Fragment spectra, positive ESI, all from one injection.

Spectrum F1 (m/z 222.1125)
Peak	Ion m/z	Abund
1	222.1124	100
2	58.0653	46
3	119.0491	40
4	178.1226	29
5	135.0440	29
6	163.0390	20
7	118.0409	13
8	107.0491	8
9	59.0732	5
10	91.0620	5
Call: Ion formula C12H16NO3+; adduct and structure open. Confidence 1.00. Eluted at 179 s.
Peak formulas, by exact mass: m/z 58.0653 C3H8N+ (loss of C9H8O3); m/z 107.0491 C7H7O+ (loss of C5H9NO2); m/z 118.0409 C8H6O+•; m/z 119.0491 C8H7O+ (loss of C4H9NO2); m/z 135.0440 C8H7O2+ (loss of C4H9NO); m/z 163.0390 C9H7O3+ (loss of C3H9N); m/z 178.1226 C11H16NO+ (loss of CO2); m/z 222.1124 C12H16NO3+ (precursor)

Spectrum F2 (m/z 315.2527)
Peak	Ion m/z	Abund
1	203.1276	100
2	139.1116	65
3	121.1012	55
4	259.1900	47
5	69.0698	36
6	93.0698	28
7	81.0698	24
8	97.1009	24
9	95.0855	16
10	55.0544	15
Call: Neutral formula C18H34O4 ([M+H]+); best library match Dibutyl sebacate, SMILES CCCCOC(=O)CCCCCCCCC(=O)OCCCC. Compound class: Fatty Acyls. Eluted at 209 s.
Peak formulas, by exact mass: m/z 55.0544 C4H7+; m/z 69.0698 C5H9+; m/z 81.0698 C6H9+; m/z 93.0698 C7H9+; m/z 95.0855 C7H11+; m/z 97.1009 C7H13+; m/z 121.1012 C9H13+ (loss of C9H22O4); m/z 139.1116 C9H15O+ (loss of C9H20O3); m/z 203.1276 C10H19O4+ (loss of C8H16); m/z 259.1900 C14H27O4+ (*OC(=O)CCCCCCCCC(=O)OCCCC)

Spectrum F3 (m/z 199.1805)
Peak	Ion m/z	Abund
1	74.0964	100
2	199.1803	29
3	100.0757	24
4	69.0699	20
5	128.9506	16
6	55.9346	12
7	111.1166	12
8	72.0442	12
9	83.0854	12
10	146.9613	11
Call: C11H23N2O+; most likely C11H22N2O as [M+H]+. No structure assigned. Likely class: Organic carbonic acids and derivatives. Confidence 0.92. Eluted at 180 s.
Peak formulas, by exact mass: m/z 69.0699 C5H9+ (loss of C6H14N2O); m/z 72.0442 C3H6NO+ (loss of C8H17N); m/z 74.0964 C4H12N+ (loss of C7H11NO); m/z 83.0854 C6H11+ (loss of C5H12N2O); m/z 100.0757 C5H10NO+ (loss of C6H13N); m/z 111.1166 C8H15+ (loss of C3H8N2O); m/z 199.1803 C11H23N2O+ (precursor)
Ranked candidates for C11H22N2O [M+H]+: 3-cyclohexyl-1,1-diethylurea, CCN(CC)C(=O)NC1CCCCC1 (0.20); something else (0.80)

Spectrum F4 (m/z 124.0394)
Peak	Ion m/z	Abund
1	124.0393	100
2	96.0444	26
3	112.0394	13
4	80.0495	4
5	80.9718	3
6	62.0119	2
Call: Ion formula C6H6NO2+; adduct and structure open. Confidence 0.99. Eluted at 190 s.
Peak formulas, by exact mass: m/z 80.0495 C5H6N+ (loss of CO2); m/z 96.0444 C5H6NO+ (loss of CO); m/z 124.0393 C6H6NO2+ (precursor)

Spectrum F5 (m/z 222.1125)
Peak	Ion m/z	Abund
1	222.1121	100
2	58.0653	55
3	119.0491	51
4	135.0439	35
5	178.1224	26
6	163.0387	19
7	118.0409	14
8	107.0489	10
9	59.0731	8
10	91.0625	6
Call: Ion formula C12H16NO3+; adduct and structure open. Confidence 1.00. Eluted at 205 s.
Peak formulas, by exact mass: m/z 58.0653 C3H8N+ (loss of C9H8O3); m/z 107.0489 C7H7O+ (loss of C5H9NO2); m/z 118.0409 C8H6O+•; m/z 119.0491 C8H7O+ (loss of C4H9NO2); m/z 135.0439 C8H7O2+ (loss of C4H9NO); m/z 163.0387 C9H7O3+ (loss of C3H9N); m/z 178.1224 C11H16NO+ (loss of CO2); m/z 222.1121 C12H16NO3+ (precursor)

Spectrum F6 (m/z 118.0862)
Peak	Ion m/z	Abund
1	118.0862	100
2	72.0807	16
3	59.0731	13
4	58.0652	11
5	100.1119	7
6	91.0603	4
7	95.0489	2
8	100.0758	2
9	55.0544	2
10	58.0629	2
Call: Ion formula C5H12NO2+; adduct and structure open. Confidence 1.00. Eluted at 195 s.
Peak formulas, by exact mass: m/z 55.0544 C4H7+ (loss of CH5NO2); m/z 58.0652 C3H8N+ (loss of C2H4O2); m/z 72.0807 C4H10N+ (loss of CH2O2); m/z 100.0758 C5H10NO+ (loss of H2O); m/z 118.0862 C5H12NO2+ (precursor)

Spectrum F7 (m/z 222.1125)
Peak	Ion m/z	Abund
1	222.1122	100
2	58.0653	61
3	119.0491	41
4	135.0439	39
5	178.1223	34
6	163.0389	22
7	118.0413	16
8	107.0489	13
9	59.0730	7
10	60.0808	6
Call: Ion formula C12H16NO3+; adduct and structure open. Confidence 1.00. Eluted at 193 s.
Peak formulas, by exact mass: m/z 58.0653 C3H8N+ (loss of C9H8O3); m/z 60.0808 C3H10N+ (loss of C9H6O3); m/z 107.0489 C7H7O+ (loss of C5H9NO2); m/z 118.0413 C8H6O+•; m/z 119.0491 C8H7O+ (loss of C4H9NO2); m/z 135.0439 C8H7O2+ (loss of C4H9NO); m/z 163.0389 C9H7O3+ (loss of C3H9N); m/z 178.1223 C11H16NO+ (loss of CO2); m/z 222.1122 C12H16NO3+ (precursor)

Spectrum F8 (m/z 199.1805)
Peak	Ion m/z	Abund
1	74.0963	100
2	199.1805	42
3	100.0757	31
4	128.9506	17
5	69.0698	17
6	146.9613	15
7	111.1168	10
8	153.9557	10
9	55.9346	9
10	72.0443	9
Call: C11H23N2O+; most likely C11H22N2O as [M+H]+. No structure assigned. Likely class: Organic carbonic acids and derivatives. Confidence 0.94. Eluted at 185 s.
Peak formulas, by exact mass: m/z 69.0698 C5H9+ (loss of C6H14N2O); m/z 72.0443 C3H6NO+ (loss of C8H17N); m/z 74.0963 C4H12N+ (loss of C7H11NO); m/z 100.0757 C5H10NO+ (loss of C6H13N); m/z 111.1168 C8H15+ (loss of C3H8N2O); m/z 199.1805 C11H23N2O+ (precursor)
Ranked candidates for C11H22N2O [M+H]+: 3-cyclohexyl-1,1-diethylurea, CCN(CC)C(=O)NC1CCCCC1 (0.45); something else (0.55)

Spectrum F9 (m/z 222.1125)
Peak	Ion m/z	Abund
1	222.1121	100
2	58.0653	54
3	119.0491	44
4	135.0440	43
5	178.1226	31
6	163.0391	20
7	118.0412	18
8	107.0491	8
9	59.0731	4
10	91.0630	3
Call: Ion formula C12H16NO3+; adduct and structure open. Confidence 1.00. Eluted at 190 s.
Peak formulas, by exact mass: m/z 58.0653 C3H8N+ (loss of C9H8O3); m/z 107.0491 C7H7O+ (loss of C5H9NO2); m/z 118.0412 C8H6O+•; m/z 119.0491 C8H7O+ (loss of C4H9NO2); m/z 135.0440 C8H7O2+ (loss of C4H9NO); m/z 163.0391 C9H7O3+ (loss of C3H9N); m/z 178.1226 C11H16NO+ (loss of CO2); m/z 222.1121 C12H16NO3+ (precursor)

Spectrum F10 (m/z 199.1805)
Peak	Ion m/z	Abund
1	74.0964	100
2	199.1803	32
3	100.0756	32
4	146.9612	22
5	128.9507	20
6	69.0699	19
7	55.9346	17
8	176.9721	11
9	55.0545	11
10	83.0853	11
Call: C11H23N2O+; most likely C11H22N2O as [M+H]+. No structure assigned. Likely class: Organic carbonic acids and derivatives. Confidence 0.90. Eluted at 190 s.
Peak formulas, by exact mass: m/z 55.0545 C4H7+ (loss of C7H16N2O); m/z 69.0699 C5H9+ (loss of C6H14N2O); m/z 74.0964 C4H12N+ (loss of C7H11NO); m/z 83.0853 C6H11+ (loss of C5H12N2O); m/z 100.0756 C5H10NO+ (loss of C6H13N); m/z 199.1803 C11H23N2O+ (precursor)
Ranked candidates for C11H22N2O [M+H]+: 3-cyclohexyl-1,1-diethylurea, CCN(CC)C(=O)NC1CCCCC1 (0.20); something else (0.80)

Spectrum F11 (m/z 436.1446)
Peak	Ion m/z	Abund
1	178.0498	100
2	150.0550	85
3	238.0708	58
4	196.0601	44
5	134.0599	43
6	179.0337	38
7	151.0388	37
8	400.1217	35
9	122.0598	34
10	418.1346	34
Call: Ion formula C17H26NO12+; adduct and structure open. Confidence 1.00. Eluted at 205 s.
Peak formulas, by exact mass: m/z 122.0598 C7H8NO+; m/z 134.0599 C8H8NO+; m/z 150.0550 C8H8NO2+; m/z 151.0388 C8H7O3+; m/z 178.0498 C9H8NO3+; m/z 179.0337 C9H7O4+; m/z 196.0601 C9H10NO4+; m/z 238.0708 C11H12NO5+ (loss of C6H14O7); m/z 418.1346 C17H24NO11+ (loss of H2O)

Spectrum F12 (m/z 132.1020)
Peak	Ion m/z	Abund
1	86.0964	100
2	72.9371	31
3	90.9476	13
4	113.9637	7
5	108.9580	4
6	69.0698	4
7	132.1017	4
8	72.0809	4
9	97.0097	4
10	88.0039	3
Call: C6H14NO2+; most likely C6H13NO2 as [M+H]+. No structure assigned. Likely class: Carboxylic acids and derivatives. Confidence 0.98. Eluted at 182 s.
Peak formulas, by exact mass: m/z 69.0698 C5H9+ (loss of CH5NO2); m/z 86.0964 C5H12N+ (loss of CH2O2); m/z 132.1017 C6H14NO2+ (precursor)
Ranked candidates for C6H13NO2 [M+H]+: Leucine, CC(C)CC(N)C(=O)O (0.29); Isoleucine, CCC(C)C(N)C(=O)O (0.12); Norleucine, CCCCC(N)C(=O)O (0.05); something else (0.54)

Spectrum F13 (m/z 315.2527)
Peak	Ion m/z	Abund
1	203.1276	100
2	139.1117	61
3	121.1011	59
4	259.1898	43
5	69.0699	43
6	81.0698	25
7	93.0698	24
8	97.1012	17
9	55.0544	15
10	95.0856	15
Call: Dibutyl sebacate, C18H34O4, [M+H]+, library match (level 2). SMILES CCCCOC(=O)CCCCCCCCC(=O)OCCCC. Belongs to Lipids and lipid-like molecules > Fatty Acyls. Eluted at 205 s.
Peak formulas, by exact mass: m/z 55.0544 C4H7+; m/z 69.0699 C5H9+; m/z 81.0698 C6H9+; m/z 93.0698 C7H9+; m/z 95.0856 C7H11+; m/z 97.1012 C7H13+; m/z 121.1011 C9H13+ (loss of C9H22O4); m/z 139.1117 C9H15O+ (loss of C9H20O3); m/z 203.1276 C10H19O4+ (loss of C8H16); m/z 259.1898 C14H27O4+ (*OC(=O)CCCCCCCCC(=O)OCCCC)

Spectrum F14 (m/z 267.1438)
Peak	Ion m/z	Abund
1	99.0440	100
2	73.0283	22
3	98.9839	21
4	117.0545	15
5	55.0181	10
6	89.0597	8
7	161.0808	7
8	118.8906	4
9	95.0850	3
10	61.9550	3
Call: C11H23O7+; most likely C11H22O7 as [M+H]+. No structure assigned. Confidence 0.98. Eluted at 205 s.
Peak formulas, by exact mass: m/z 55.0181 C3H3O+; m/z 73.0283 C3H5O2+ (loss of C8H18O5); m/z 89.0597 C4H9O2+ (loss of C7H14O5); m/z 99.0440 C5H7O2+ (loss of C6H16O5); m/z 117.0545 C5H9O3+ (loss of C6H14O4); m/z 161.0808 C7H13O4+ (loss of C4H10O3)
Ranked candidates for C11H22O7 [M+H]+: O=C(O)CCOCCOCCOCCOCCO (in silico) (0.04); O=C(CCO)OCCOCCOCCOCCO (in silico) (0.03); O=C(CCOCCO)OCCOCCOCCO (in silico) (0.03); something else (0.90)

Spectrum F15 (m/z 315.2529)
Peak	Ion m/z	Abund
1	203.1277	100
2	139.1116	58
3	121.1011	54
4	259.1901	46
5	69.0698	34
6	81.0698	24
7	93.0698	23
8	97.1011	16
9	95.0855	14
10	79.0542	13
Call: Putatively Dibutyl sebacate (C18H34O4, [M+H]+): CCCCOC(=O)CCCCCCCCC(=O)OCCCC. Compound class: Lipids and lipid-like molecules > Fatty Acyls. Eluted at 195 s.
Peak formulas, by exact mass: m/z 69.0698 C5H9+; m/z 79.0542 C6H7+; m/z 81.0698 C6H9+; m/z 93.0698 C7H9+; m/z 95.0855 C7H11+; m/z 97.1011 C7H13+; m/z 121.1011 C9H13+ (loss of C9H22O4); m/z 139.1116 C9H15O+ (loss of C9H20O3); m/z 203.1277 C10H19O4+ (loss of C8H16); m/z 259.1901 C14H27O4+ (*OC(=O)CCCCCCCCC(=O)OCCCC)

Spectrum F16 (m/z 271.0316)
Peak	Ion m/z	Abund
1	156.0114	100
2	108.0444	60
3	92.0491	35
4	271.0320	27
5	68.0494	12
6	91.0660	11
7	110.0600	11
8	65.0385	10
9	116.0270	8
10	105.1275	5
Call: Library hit: sulfamethizole; C9H10N4O2S2; [M+H]+; Cc1nnc(NS(=O)(=O)c2ccc(N)cc2)s1. Class: Benzene and substituted derivatives. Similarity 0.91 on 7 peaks. Eluted at 208 s.
Peak formulas, by exact mass: m/z 65.0385 C5H5+; m/z 68.0494 C4H6N+; m/z 92.0491 C6H6N+ (*c1ccc(N)cc1); m/z 108.0444 C6H6NO+ (loss of C3H5N3OS2); m/z 110.0600 C6H8NO+ (loss of C3H3N3OS2); m/z 116.0270 C3H6N3S+ (loss of C6H5NO2S); m/z 156.0114 C6H6NO2S+ (*S(=O)(=O)c1ccc(N)cc1); m/z 271.0320 C9H11N4O2S2+ (precursor)

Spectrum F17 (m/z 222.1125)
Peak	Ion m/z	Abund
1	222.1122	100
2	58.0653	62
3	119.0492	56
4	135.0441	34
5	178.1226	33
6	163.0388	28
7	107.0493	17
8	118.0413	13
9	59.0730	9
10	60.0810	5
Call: Ion formula C12H16NO3+; adduct and structure open. Confidence 1.00. Eluted at 182 s.
Peak formulas, by exact mass: m/z 58.0653 C3H8N+ (loss of C9H8O3); m/z 60.0810 C3H10N+ (loss of C9H6O3); m/z 107.0493 C7H7O+ (loss of C5H9NO2); m/z 118.0413 C8H6O+•; m/z 119.0492 C8H7O+ (loss of C4H9NO2); m/z 135.0441 C8H7O2+ (loss of C4H9NO); m/z 163.0388 C9H7O3+ (loss of C3H9N); m/z 178.1226 C11H16NO+ (loss of CO2); m/z 222.1122 C12H16NO3+ (precursor)

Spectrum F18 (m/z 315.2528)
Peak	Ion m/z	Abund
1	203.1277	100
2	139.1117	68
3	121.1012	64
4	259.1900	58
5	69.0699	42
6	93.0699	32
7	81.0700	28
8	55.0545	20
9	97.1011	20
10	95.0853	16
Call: [M+H]+, C18H34O4, CCCCOC(=O)CCCCCCCCC(=O)OCCCC, Dibutyl sebacate [level 2]. Compound class: Lipids and lipid-like molecules > Fatty Acyls. Eluted at 198 s.
Peak formulas, by exact mass: m/z 55.0545 C4H7+; m/z 69.0699 C5H9+; m/z 81.0700 C6H9+; m/z 93.0699 C7H9+; m/z 95.0853 C7H11+; m/z 97.1011 C7H13+; m/z 121.1012 C9H13+ (loss of C9H22O4); m/z 139.1117 C9H15O+ (loss of C9H20O3); m/z 203.1277 C10H19O4+ (loss of C8H16); m/z 259.1900 C14H27O4+ (*OC(=O)CCCCCCCCC(=O)OCCCC)

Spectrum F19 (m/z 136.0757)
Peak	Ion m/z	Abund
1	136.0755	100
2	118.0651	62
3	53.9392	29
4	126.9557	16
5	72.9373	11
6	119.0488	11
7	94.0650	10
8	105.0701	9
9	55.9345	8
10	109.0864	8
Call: Ion formula C8H10NO+; adduct and structure open. Confidence 1.00. Eluted at 178 s.
Peak formulas, by exact mass: m/z 94.0650 C6H8N+ (loss of C2H2O); m/z 118.0651 C8H8N+ (loss of H2O); m/z 119.0488 C8H7O+ (loss of NH3); m/z 136.0755 C8H10NO+ (precursor)

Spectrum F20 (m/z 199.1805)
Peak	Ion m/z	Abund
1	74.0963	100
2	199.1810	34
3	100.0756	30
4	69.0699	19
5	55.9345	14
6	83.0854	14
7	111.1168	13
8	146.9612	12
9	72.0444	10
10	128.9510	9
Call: C11H23N2O+; most likely C11H22N2O as [M+H]+. No structure assigned. Likely class: Organic carbonic acids and derivatives. Confidence 0.93. Eluted at 194 s.
Peak formulas, by exact mass: m/z 69.0699 C5H9+ (loss of C6H14N2O); m/z 72.0444 C3H6NO+ (loss of C8H17N); m/z 74.0963 C4H12N+ (loss of C7H11NO); m/z 83.0854 C6H11+ (loss of C5H12N2O); m/z 100.0756 C5H10NO+ (loss of C6H13N); m/z 111.1168 C8H15+ (loss of C3H8N2O); m/z 199.1810 C11H23N2O+ (precursor)
Ranked candidates for C11H22N2O [M+H]+: 3-cyclohexyl-1,1-diethylurea, CCN(CC)C(=O)NC1CCCCC1 (0.20); something else (0.80)

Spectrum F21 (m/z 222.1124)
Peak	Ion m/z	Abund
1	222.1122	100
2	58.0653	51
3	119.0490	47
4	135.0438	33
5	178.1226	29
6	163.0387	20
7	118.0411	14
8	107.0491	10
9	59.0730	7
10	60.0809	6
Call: Ion formula C12H16NO3+; adduct and structure open. Confidence 1.00. Eluted at 186 s.
Peak formulas, by exact mass: m/z 58.0653 C3H8N+ (loss of C9H8O3); m/z 60.0809 C3H10N+ (loss of C9H6O3); m/z 107.0491 C7H7O+ (loss of C5H9NO2); m/z 118.0411 C8H6O+•; m/z 119.0490 C8H7O+ (loss of C4H9NO2); m/z 135.0438 C8H7O2+ (loss of C4H9NO); m/z 163.0387 C9H7O3+ (loss of C3H9N); m/z 178.1226 C11H16NO+ (loss of CO2); m/z 222.1122 C12H16NO3+ (precursor)

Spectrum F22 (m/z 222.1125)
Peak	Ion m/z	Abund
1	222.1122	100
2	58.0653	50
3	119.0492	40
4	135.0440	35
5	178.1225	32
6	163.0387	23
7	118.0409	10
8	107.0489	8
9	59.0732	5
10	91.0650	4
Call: Ion formula C12H16NO3+; adduct and structure open. Confidence 1.00. Eluted at 201 s.
Peak formulas, by exact mass: m/z 58.0653 C3H8N+ (loss of C9H8O3); m/z 107.0489 C7H7O+ (loss of C5H9NO2); m/z 118.0409 C8H6O+•; m/z 119.0492 C8H7O+ (loss of C4H9NO2); m/z 135.0440 C8H7O2+ (loss of C4H9NO); m/z 163.0387 C9H7O3+ (loss of C3H9N); m/z 178.1225 C11H16NO+ (loss of CO2); m/z 222.1122 C12H16NO3+ (precursor)

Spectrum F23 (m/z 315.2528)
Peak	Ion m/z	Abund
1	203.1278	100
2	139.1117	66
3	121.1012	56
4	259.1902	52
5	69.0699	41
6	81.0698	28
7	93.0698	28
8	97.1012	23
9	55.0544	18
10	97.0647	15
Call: Level 2: Dibutyl sebacate | C18H34O4 | [M+H]+ | CCCCOC(=O)CCCCCCCCC(=O)OCCCC. Belongs to Lipids and lipid-like molecules / Fatty Acyls. Eluted at 184 s.
Peak formulas, by exact mass: m/z 55.0544 C4H7+; m/z 69.0699 C5H9+; m/z 81.0698 C6H9+; m/z 93.0698 C7H9+; m/z 97.0647 C6H9O+; m/z 97.1012 C7H13+; m/z 121.1012 C9H13+ (loss of C9H22O4); m/z 139.1117 C9H15O+ (loss of C9H20O3); m/z 203.1278 C10H19O4+ (loss of C8H16); m/z 259.1902 C14H27O4+ (*OC(=O)CCCCCCCCC(=O)OCCCC)

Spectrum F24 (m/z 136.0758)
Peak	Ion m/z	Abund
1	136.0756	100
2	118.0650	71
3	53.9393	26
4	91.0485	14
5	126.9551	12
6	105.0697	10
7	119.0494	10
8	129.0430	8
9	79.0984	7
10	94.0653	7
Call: Ion formula C8H10NO+; adduct and structure open. Confidence 1.00. Eluted at 183 s.
Peak formulas, by exact mass: m/z 94.0653 C6H8N+ (loss of C2H2O); m/z 118.0650 C8H8N+ (loss of H2O); m/z 119.0494 C8H7O+ (loss of NH3); m/z 136.0756 C8H10NO+ (precursor)

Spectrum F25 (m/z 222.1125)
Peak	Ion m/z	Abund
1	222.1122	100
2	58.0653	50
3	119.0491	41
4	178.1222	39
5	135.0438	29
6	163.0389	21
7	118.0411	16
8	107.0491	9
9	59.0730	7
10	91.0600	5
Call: Ion formula C12H16NO3+; adduct and structure open. Confidence 1.00. Eluted at 197 s.
Peak formulas, by exact mass: m/z 58.0653 C3H8N+ (loss of C9H8O3); m/z 107.0491 C7H7O+ (loss of C5H9NO2); m/z 118.0411 C8H6O+•; m/z 119.0491 C8H7O+ (loss of C4H9NO2); m/z 135.0438 C8H7O2+ (loss of C4H9NO); m/z 163.0389 C9H7O3+ (loss of C3H9N); m/z 178.1222 C11H16NO+ (loss of CO2); m/z 222.1122 C12H16NO3+ (precursor)

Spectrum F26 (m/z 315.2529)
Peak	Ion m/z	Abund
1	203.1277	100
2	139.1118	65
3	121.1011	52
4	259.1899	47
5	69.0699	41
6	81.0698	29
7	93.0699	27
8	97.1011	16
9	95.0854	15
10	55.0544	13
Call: Neutral formula C18H34O4 ([M+H]+); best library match Dibutyl sebacate, SMILES CCCCOC(=O)CCCCCCCCC(=O)OCCCC. Class: Fatty Acyls. Eluted at 202 s.
Peak formulas, by exact mass: m/z 55.0544 C4H7+; m/z 69.0699 C5H9+; m/z 81.0698 C6H9+; m/z 93.0699 C7H9+; m/z 95.0854 C7H11+; m/z 97.1011 C7H13+; m/z 121.1011 C9H13+ (loss of C9H22O4); m/z 139.1118 C9H15O+ (loss of C9H20O3); m/z 203.1277 C10H19O4+ (loss of C8H16); m/z 259.1899 C14H27O4+ (*OC(=O)CCCCCCCCC(=O)OCCCC)

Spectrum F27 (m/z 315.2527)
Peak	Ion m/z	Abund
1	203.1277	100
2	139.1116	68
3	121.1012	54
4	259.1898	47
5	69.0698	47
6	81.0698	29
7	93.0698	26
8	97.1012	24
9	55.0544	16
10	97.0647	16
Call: [M+H]+ of Dibutyl sebacate (C18H34O4); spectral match. CCCCOC(=O)CCCCCCCCC(=O)OCCCC. Belongs to Lipids and lipid-like molecules / Fatty Acyls. Eluted at 187 s.
Peak formulas, by exact mass: m/z 55.0544 C4H7+; m/z 69.0698 C5H9+; m/z 81.0698 C6H9+; m/z 93.0698 C7H9+; m/z 97.0647 C6H9O+; m/z 97.1012 C7H13+; m/z 121.1012 C9H13+ (loss of C9H22O4); m/z 139.1116 C9H15O+ (loss of C9H20O3); m/z 203.1277 C10H19O4+ (loss of C8H16); m/z 259.1898 C14H27O4+ (*OC(=O)CCCCCCCCC(=O)OCCCC)

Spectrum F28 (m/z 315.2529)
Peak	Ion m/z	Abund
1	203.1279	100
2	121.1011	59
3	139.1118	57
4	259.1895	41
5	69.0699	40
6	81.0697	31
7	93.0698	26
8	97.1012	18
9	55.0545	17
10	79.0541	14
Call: [M+H]+, C18H34O4, CCCCOC(=O)CCCCCCCCC(=O)OCCCC, Dibutyl sebacate [level 2]. Class: Lipids and lipid-like molecules > Fatty Acyls. Eluted at 180 s.
Peak formulas, by exact mass: m/z 55.0545 C4H7+; m/z 69.0699 C5H9+; m/z 79.0541 C6H7+; m/z 81.0697 C6H9+; m/z 93.0698 C7H9+; m/z 97.1012 C7H13+; m/z 121.1011 C9H13+ (loss of C9H22O4); m/z 139.1118 C9H15O+ (loss of C9H20O3); m/z 203.1279 C10H19O4+ (loss of C8H16); m/z 259.1895 C14H27O4+ (*OC(=O)CCCCCCCCC(=O)OCCCC)

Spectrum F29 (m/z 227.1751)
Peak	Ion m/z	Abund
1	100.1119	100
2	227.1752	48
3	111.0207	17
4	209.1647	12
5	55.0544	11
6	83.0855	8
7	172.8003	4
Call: Ion formula C12H23N2O2+; adduct and structure open. Confidence 1.00. Eluted at 208 s.
Peak formulas, by exact mass: m/z 55.0544 C4H7+ (loss of C8H16N2O2); m/z 83.0855 C6H11+ (loss of C6H12N2O2); m/z 100.1119 C6H14N+ (loss of C6H9NO2); m/z 209.1647 C12H21N2O+ (loss of H2O); m/z 227.1752 C12H23N2O2+ (precursor)

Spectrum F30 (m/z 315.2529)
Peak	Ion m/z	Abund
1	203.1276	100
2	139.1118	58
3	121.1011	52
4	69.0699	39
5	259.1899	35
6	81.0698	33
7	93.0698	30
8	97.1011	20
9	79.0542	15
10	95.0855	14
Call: Neutral formula C18H34O4 ([M+H]+); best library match Dibutyl sebacate, SMILES CCCCOC(=O)CCCCCCCCC(=O)OCCCC. Compound class: Lipids and lipid-like molecules > Fatty Acyls. Eluted at 191 s.
Peak formulas, by exact mass: m/z 69.0699 C5H9+; m/z 79.0542 C6H7+; m/z 81.0698 C6H9+; m/z 93.0698 C7H9+; m/z 95.0855 C7H11+; m/z 97.1011 C7H13+; m/z 121.1011 C9H13+ (loss of C9H22O4); m/z 139.1118 C9H15O+ (loss of C9H20O3); m/z 203.1276 C10H19O4+ (loss of C8H16); m/z 259.1899 C14H27O4+ (*OC(=O)CCCCCCCCC(=O)OCCCC)

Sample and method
Acquired on: Q Exactive
Run type: blank
Data set: BAAT knockout mouse metabolome
Repository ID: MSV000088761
